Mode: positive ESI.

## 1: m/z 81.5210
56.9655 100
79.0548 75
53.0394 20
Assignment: Unknown. It comes off at 690 s.

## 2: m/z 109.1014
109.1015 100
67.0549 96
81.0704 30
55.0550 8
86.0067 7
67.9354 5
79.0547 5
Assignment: Composition C8H13+; not identified further. It comes off at 692 s.
Fragment ions: 55.0550 = C4H7+ loss of C4H6; 67.0549 = C5H7+ loss of C3H6; 79.0547 = C6H7+ loss of C2H6; 81.0704 = C6H9+ loss of C2H4; 109.1015 = C8H13+ (precursor)

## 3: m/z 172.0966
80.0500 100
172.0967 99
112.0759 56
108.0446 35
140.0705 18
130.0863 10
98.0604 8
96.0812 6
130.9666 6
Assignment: Composition C8H14NO3+; not identified further. It comes off at 693 s.
Fragment ions: 80.0500 = C5H6N+ loss of C3H8O3; 96.0812 = C6H10N+ loss of C2H4O3; 98.0604 = C5H8NO+ loss of C3H6O2; 108.0446 = C6H6NO+ loss of C2H8O2; 112.0759 = C6H10NO+ loss of C2H4O2; 130.0863 = C6H12NO2+ loss of C2H2O; 140.0705 = C7H10NO2+ loss of CH4O; 172.0967 = C8H14NO3+ (precursor)

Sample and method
Source: Caenorhabditis elegans
Acquired on: Q Exactive HF
This injection: genotype: wild type (N2); material: spent medium (exo-metabolome); method: MS2 acquisition: top5
Study: Modular metabolite assembly in C. elegans depends on carboxylesterases and formation of lysosome-related organelles
Tags: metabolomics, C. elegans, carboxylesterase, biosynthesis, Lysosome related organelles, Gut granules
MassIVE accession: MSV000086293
